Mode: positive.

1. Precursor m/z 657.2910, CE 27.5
++++ >70%: 625.2643 [C35H37N4O7+ loss of CH4O], 613.3011 [C35H41N4O6+ loss of CO2]. +++ 30-70%: 597.2705 [C34H37N4O6+ loss of C2H4O2]. ++ 10-30%: 581.2751 [C34H37N4O5+ loss of C2H4O3], 423.2176, 537.2514, 511.2728, 508.2473, 538.2567 [C29H36N3O7+], 553.2834 [C33H37N4O4+].
Assignment: Ion C36H41N4O8+, likely [M+H]+ of C36H40N4O8; structure open. Class: Tetrapyrroles and derivatives. Confidence 0.91.

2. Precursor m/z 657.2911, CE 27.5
++++ >70%: 625.2646 [C35H37N4O7+ loss of CH4O], 613.3008 [C35H41N4O6+ loss of CO2]. +++ 30-70%: 597.2706 [C34H37N4O6+ loss of C2H4O2]. ++ 10-30%: 581.2740, 537.2480, 423.2180, 538.2567 [C29H36N3O7+], 508.2460 [C28H34N3O6+]. + <10%: 511.2700, 553.2830 [C33H37N4O4+].
Assignment: Ion C36H41N4O8+, likely [M+H]+ of C36H40N4O8; structure open. Class: Tetrapyrroles and derivatives. Confidence 0.91.

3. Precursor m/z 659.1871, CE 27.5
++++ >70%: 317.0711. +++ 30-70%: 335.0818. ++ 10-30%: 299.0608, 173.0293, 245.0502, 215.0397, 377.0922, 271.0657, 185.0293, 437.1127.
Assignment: No confident match or formula.

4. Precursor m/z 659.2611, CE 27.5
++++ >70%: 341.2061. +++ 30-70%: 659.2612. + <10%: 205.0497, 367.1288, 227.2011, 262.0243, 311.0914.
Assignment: Not annotated.

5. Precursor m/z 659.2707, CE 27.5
++++ >70%: 627.2439 [C34H35N4O8+ loss of CH4O]. +++ 30-70%: 474.1655 [C26H24N3O6+], 204.0654 [C11H10NO3+], 303.1336 [C16H19N2O4+]. ++ 10-30%: 172.0391 [C10H6NO2+], 415.1522 [C21H23N2O7+], 325.1177 [C18H17N2O4+], 190.0497 [C10H8NO3+], 432.1548 [C24H22N3O5+], 285.1234 [C16H17N2O3+].
Assignment: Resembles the [M+H]+ spectrum of Ep-PxB-6 (C=CC1=C(C)C(=Cc2[nH]c(C3c4[nH]c(Cc5[nH]c(C=O)c(C)c5CCO)c(C)c4C(=O)C3C(=O)OC)c(CCC(=O)O)c2C)NC1=O, m/z 643.2762); the precursor differs by +O. (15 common, 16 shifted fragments) That gives C35H38N4O9 ([M+H]+). Likely change: an extra oxygen (hydroxylated or oxidized form). The link is tentative.

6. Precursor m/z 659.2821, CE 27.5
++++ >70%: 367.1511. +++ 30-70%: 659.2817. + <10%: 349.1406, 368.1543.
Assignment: No confident match or formula.

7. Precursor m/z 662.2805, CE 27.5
++++ >70%: 209.0809 [C11H13O4+]. +++ 30-70%: 191.0703 [C11H11O3+], 181.0495 [C9H9O4+], 167.0703 [C9H11O3+], 149.0599 [C9H9O2+], 177.0548 [C10H9O3+], 121.0649 [C8H9O+]. ++ 10-30%: 181.0859 [C10H13O3+], 103.0543 [C8H7+], 106.0416 [C7H6O+•].
Assignment: Ion C33H44NO13+, likely [M+NH4]+ of C33H40O13; structure open. Confidence 0.96.

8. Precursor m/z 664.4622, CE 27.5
++++ >70%: 89.0602 [C4H9O2+], 133.0859 [C6H13O3+]. +++ 30-70%: 57.0707 [C4H9+], 277.2157 [C18H29O2+]. ++ 10-30%: 177.1121 [C8H17O4+], 121.0649 [C8H9O+], 87.0445 [C4H7O2+], 233.1899, 147.0802 [C10H11O+], 647.4366 [C34H63O11+ loss of NH3].
Assignment: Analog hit: Nonoxynol-9 | CCCCCCCCCc1ccc(OCCOCCOCCOCCOCCOCCOCCOCCOCCO)cc1 | [M+NH4]+ | delta +30.0106 | +CH2O. (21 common, 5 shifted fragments) Likely C34H62O11, observed as [M+NH4]+. The link is tentative.

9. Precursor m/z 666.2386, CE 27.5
++++ >70%: 177.0545 [C10H9O3+], 133.0283 [C8H5O2+], 325.1065 [C19H17O5+]. +++ 30-70%: 201.0544 [C12H9O3+], 145.0282 [C9H5O2+], 175.0388 [C10H7O3+], 149.0596 [C9H9O2+], 137.0595 [C8H9O2+]. ++ 10-30%: 355.1172 [C20H19O6+], 119.0493 [C8H7O+].
Assignment: Ion formula C31H40NO15+; adduct and structure open. Confidence 0.93.

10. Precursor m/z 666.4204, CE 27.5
++++ >70%: 423.3249 [C29H43O2+]. +++ 30-70%: 187.1478 [C14H19+], 189.1635 [C14H21+], 469.3306 [C30H45O4+], 441.3357 [C29H45O3+], 95.0859 [C7H11+], 119.0856 [C9H11+]. ++ 10-30%: 201.1635 [C15H21+], 175.1478 [C13H19+], 133.1011 [C10H13+].
Assignment: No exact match. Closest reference: Ilexhainanoside D, CC1(C)CCC2(C(=O)OC3OC(CO)C(O)C(O)C3O)CCC3(C)C(=CCC4C5(C)CCC(O)C(C)(C(=O)O)C5CCC43C)C2C1O ([M+NH4]+ 682.4161), shifted by -15.9949 (-O). 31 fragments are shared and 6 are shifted. Formula C36H56O10, [M+NH4]+. Probably one oxygen fewer (a deoxy form); the site is not known. Treat the relationship as a lead only.

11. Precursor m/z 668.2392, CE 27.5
++++ >70%: 99.0444 [C5H7O2+], 115.0392 [C5H7O3+]. ++ 10-30%: 277.0916 [C11H17O8+], 71.0499 [C4H7O+], 259.0810 [C11H15O7+], 133.0495 [C5H9O4+], 97.0288 [C5H5O2+]. + <10%: 127.0391 [C6H7O3+], 69.0342 [C4H5O+], 85.0289 [C4H5O2+].
Assignment: Ion formula C27H42NO18+; adduct and structure open. Confidence 0.91.
Ranked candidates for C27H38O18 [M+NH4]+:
Methyla-laminarabiosideheptaacetate, COC1OC(COC(C)=O)C(OC(C)=O)C(OC2OC(COC(C)=O)C(OC(C)=O)C(OC(C)=O)C2OC(C)=O)C1OC(C)=O 0.07
COC1(C)OC2OC(COC(C)=O)C(OC(C)=O)C(OC3OC(COC(C)=O)C(OC(C)=O)C(OC(C)=O)C3OC(C)=O)C2O1 0.07
COC1OC(C(COC(C)=O)OC2OC(COC(C)=O)C(OC(C)=O)C(OC(C)=O)C2OC(C)=O)C(OC(C)=O)C1OC(C)=O 0.03
not listed 0.83

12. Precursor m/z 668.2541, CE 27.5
++++ >70%: 203.0700 [C12H11O3+], 137.0595 [C8H9O2+]. +++ 30-70%: 161.0595 [C10H9O2+], 179.0700 [C10H11O3+], 177.0545 [C10H9O3+]. ++ 10-30%: 145.0282 [C9H5O2+], 257.0800 [C15H13O4+], 327.1219 [C19H19O5+], 191.0697 [C11H11O3+], 175.0752 [C11H11O2+].
Assignment: Ion C31H42NO15+, likely [M+NH4]+ of C31H38O15; structure open. Confidence 0.94.

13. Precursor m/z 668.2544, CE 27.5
++++ >70%: 203.0701 [C12H11O3+], 137.0596 [C8H9O2+]. +++ 30-70%: 161.0596 [C10H9O2+], 179.0701 [C10H11O3+], 177.0546 [C10H9O3+]. ++ 10-30%: 145.0284 [C9H5O2+], 327.1227 [C19H19O5+], 175.0752 [C11H11O2+], 257.0806 [C15H13O4+], 297.1128 [C18H17O4+].
Assignment: Ion C31H42NO15+, likely [M+NH4]+ of C31H38O15; structure open. Confidence 0.94.

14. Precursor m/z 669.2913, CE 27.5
++++ >70%: 669.2908 [C37H41N4O8+ precursor]. ++ 10-30%: 563.2283 [C33H31N4O5+]. + <10%: 535.2330, 623.2495 [C35H35N4O7+ loss of C2H6O], 421.2016, 609.2701 [C35H37N4O6+ loss of C2H4O2], 449.1976, 507.2424 [C36H31N2O+], 577.2432 [C34H33N4O5+ loss of C3H8O3], 595.2550 [C34H35N4O6+ loss of C3H6O2].
Assignment: Ion C37H41N4O8+, likely [M+H]+ of C37H40N4O8; structure open. Class: Tetrapyrroles and derivatives. Confidence 0.96.

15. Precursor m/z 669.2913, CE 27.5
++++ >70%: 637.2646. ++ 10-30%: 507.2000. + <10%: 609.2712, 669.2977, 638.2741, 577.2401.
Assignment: Not annotated.

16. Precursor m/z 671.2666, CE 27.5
++++ >70%: 671.2670 [C33H44NaO13+ precursor]. +++ 30-70%: 189.0520 [C9H10NaO3+]. + <10%: 429.1516 [C21H26NaO8+], 444.1746 [C22H29NaO8+•], 190.0596 [C9H11NaO3+•], 137.0596.
Assignment: Ion C33H44NaO13+, likely [M+Na]+ of C33H44O13; structure open. Confidence 0.95.

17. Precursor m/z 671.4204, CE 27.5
++++ >70%: 95.0859 [C7H11+], 81.0704 [C6H9+], 109.1015 [C8H13+]. +++ 30-70%: 69.0706 [C5H9+], 293.2828, 67.0550 [C5H7+], 83.0863 [C6H11+], 123.1170 [C9H15+]. ++ 10-30%: 85.0289 [C4H5O2+], 97.1015 [C7H13+].
Assignment: Ion C32H63O14+, likely [M+H]+ of C32H62O14; structure open. Confidence 0.92.

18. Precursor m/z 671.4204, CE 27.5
++++ >70%: 95.0858 [C7H11+], 81.0704 [C6H9+]. +++ 30-70%: 109.1013 [C8H13+], 69.0705 [C5H9+], 293.2834 [C20H37O+], 67.0548 [C5H7+], 123.1167 [C9H15+], 83.0861 [C6H11+], 311.2936 [C20H39O2+]. ++ 10-30%: 97.1016 [C7H13+].
Assignment: Ion C32H63O14+, likely [M+H]+ of C32H62O14; structure open. Confidence 0.93.

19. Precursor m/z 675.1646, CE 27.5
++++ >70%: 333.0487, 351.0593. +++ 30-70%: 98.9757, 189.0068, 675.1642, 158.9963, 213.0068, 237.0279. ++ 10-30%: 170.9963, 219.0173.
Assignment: Not annotated.

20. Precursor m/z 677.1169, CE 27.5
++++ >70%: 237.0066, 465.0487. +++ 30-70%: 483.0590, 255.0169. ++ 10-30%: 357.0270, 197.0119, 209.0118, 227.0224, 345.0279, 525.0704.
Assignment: Not annotated.

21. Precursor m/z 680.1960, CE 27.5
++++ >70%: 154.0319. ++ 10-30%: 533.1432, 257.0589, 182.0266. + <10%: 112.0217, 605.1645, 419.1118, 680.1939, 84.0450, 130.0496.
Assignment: No confident match or formula.

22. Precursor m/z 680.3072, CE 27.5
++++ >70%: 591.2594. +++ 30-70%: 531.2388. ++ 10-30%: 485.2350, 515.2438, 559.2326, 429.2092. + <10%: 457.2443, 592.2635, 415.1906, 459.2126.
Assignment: Not annotated.

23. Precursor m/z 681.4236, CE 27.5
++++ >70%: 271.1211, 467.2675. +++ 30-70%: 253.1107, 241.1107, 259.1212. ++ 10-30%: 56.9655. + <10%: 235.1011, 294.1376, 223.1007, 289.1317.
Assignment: Not annotated.

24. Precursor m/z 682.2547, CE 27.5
++++ >70%: 145.0858 [C7H13O3+]. +++ 30-70%: 71.0498 [C4H7O+]. ++ 10-30%: 127.0754 [C7H11O2+], 191.0912 [C8H15O5+]. + <10%: 131.0703 [C6H11O3+], 113.0600 [C6H9O2+], 85.0653 [C5H9O+], 97.0288, 85.0290, 127.0390.
Assignment: Best ion formula, uncertain: C28H44NO18+. Confidence 0.71.

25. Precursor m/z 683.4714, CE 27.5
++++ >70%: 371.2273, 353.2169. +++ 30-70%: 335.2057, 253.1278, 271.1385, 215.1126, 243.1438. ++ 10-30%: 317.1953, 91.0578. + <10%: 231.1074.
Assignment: Unassigned.

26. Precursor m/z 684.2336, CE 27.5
++++ >70%: 115.0391 [C5H7O3+]. ++ 10-30%: 277.0914 [C11H17O8+], 97.0288 [C5H5O2+], 259.0809 [C11H15O7+], 133.0495 [C5H9O4+], 69.0342 [C4H5O+], 109.0286 [C6H5O2+]. + <10%: 127.0390 [C6H7O3+], 85.0289 [C4H5O2+], 499.1447.
Assignment: Ion C27H42NO19+, likely [M+NH4]+ of C27H38O19; structure open. Confidence 0.97.

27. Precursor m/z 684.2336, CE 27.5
++++ >70%: 115.0391 [C5H7O3+]. ++ 10-30%: 277.0914 [C11H17O8+], 97.0288 [C5H5O2+], 259.0809 [C11H15O7+], 133.0495 [C5H9O4+], 69.0342 [C4H5O+], 109.0286 [C6H5O2+]. + <10%: 127.0390 [C6H7O3+], 85.0289 [C4H5O2+], 499.1447.
Assignment: Ion C27H42NO19+, likely [M+NH4]+ of C27H38O19; structure open. Confidence 0.97.

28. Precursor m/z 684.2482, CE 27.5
++++ >70%: 177.0544 [C10H9O3+], 145.0282 [C9H5O2+]. +++ 30-70%: 325.1065 [C19H17O5+], 137.0596 [C8H9O2+], 201.0543 [C12H9O3+], 355.1169 [C20H19O6+], 133.0283 [C8H5O2+], 117.0335 [C8H5O+]. ++ 10-30%: 149.0594 [C9H9O2+], 175.0387 [C10H7O3+].
Assignment: Ion C31H42NO16+, likely [M+NH4]+ of C31H38O16; structure open. Confidence 0.99.

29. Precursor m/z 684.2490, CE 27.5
++++ >70%: 177.0545 [C10H9O3+]. +++ 30-70%: 201.0543 [C12H9O3+], 325.1064 [C19H17O5+], 145.0282 [C9H5O2+], 133.0283 [C8H5O2+]. ++ 10-30%: 137.0596 [C8H9O2+], 355.1170 [C20H19O6+], 149.0596 [C9H9O2+], 175.0387 [C10H7O3+], 117.0337 [C8H5O+].
Assignment: Ion C31H42NO16+, likely [M+NH4]+ of C31H38O16; structure open. Confidence 0.99.

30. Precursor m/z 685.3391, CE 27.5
++++ >70%: 685.3394 [C32H54NaO14+ precursor]. ++ 10-30%: 523.2874 [C26H44NaO9+]. + <10%: 91.0580, 73.0476, 347.0951 [C12H20NaO10+], 523.3597 [C28H52NaO7+], 167.0554 [C5H11O6+], 252.7335, 524.2954, 225.0419.
Assignment: Ion C32H54NaO14+, likely [M+Na]+ of C32H54O14; structure open. Confidence 0.94.

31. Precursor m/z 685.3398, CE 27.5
++++ >70%: 685.3391 [C32H54NaO14+ precursor]. ++ 10-30%: 523.2878 [C26H44NaO9+]. + <10%: 91.0580, 73.0475, 365.1077 [C14H21O11+], 167.0553 [C5H11O6+], 429.0889, 238.7442, 347.0938 [C12H20NaO10+], 203.0540.
Assignment: Ion C32H54NaO14+, likely [M+Na]+ of C32H54O14; structure open. Confidence 0.92.

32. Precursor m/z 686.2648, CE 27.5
++++ >70%: 203.0701 [C12H11O3+], 137.0596 [C8H9O2+], 179.0702 [C10H11O3+]. +++ 30-70%: 161.0596 [C10H9O2+]. ++ 10-30%: 177.0545 [C10H9O3+], 327.1226 [C19H19O5+], 145.0281 [C9H5O2+], 257.0804 [C15H13O4+], 175.0751 [C11H11O2+], 297.1122 [C18H17O4+].
Assignment: Ion C31H44NO16+, likely [M+NH4]+ of C31H40O16; structure open. Confidence 0.98.

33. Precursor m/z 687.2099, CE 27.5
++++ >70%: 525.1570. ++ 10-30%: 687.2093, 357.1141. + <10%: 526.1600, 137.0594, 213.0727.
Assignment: No confident match or formula.

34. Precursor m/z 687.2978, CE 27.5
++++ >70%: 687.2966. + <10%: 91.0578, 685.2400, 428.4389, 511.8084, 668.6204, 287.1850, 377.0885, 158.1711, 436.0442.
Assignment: No confident match or formula.

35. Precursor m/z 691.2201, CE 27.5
++++ >70%: 691.2194 [C31H40NaO16+ precursor]. + <10%: 169.0473 [C6H10NaO4+], 299.0729 [C11H16NaO8+], 643.1961, 219.0624 [C10H12NaO4+], 379.0978 [C25H15O4+], 559.1785 [C26H32NaO12+], 673.2068, 183.0269 [C6H8NaO5+], 493.1325.
Assignment: Ion C31H40NaO16+, likely [M+Na]+ of C31H40O16; structure open. Confidence 0.97.

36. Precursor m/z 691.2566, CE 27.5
++++ >70%: 691.2559 [C32H44NaO15+ precursor]. ++ 10-30%: 385.1615 [C20H26NaO6+], 629.2557 [C31H42NaO12+ loss of CH2O3]. + <10%: 367.1511 [C20H24NaO5+], 547.2140 [C26H36NaO11+], 631.2336, 137.0596 [C8H9O2+], 205.0499 [C11H9O4+], 357.1325, 589.2258.
Assignment: Ion C32H44NaO15+, likely [M+Na]+ of C32H44O15; structure open. Confidence 0.97.
Ranked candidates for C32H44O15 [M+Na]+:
COc1cc(CC(CO)C(COC2OC(COC(=O)CC(C)(O)CC(=O)O)C(O)C(O)C2O)Cc2ccc(O)c(OC)c2)ccc1O (in silico) 0.21
not listed 0.79

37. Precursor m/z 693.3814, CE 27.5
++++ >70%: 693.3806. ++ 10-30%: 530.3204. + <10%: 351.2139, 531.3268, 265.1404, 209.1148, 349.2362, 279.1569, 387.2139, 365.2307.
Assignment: No confident match or formula.

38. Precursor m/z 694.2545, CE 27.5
++++ >70%: 163.0388 [C9H7O3+], 145.0858 [C7H13O3+]. ++ 10-30%: 71.0498 [C4H7O+], 127.0754 [C7H11O2+], 135.0441 [C8H7O2+], 191.0911 [C8H15O5+], 145.0284 [C9H5O2+]. + <10%: 131.0702 [C6H11O3+], 325.0914 [C15H17O8+], 117.0337 [C8H5O+].
Assignment: Ion C29H44NO18+, likely [M+NH4]+ of C29H40O18; structure open. Confidence 0.99.

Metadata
Source given for the study: Clematis chinensis
Mass spectrometer: Q Exactive
Title: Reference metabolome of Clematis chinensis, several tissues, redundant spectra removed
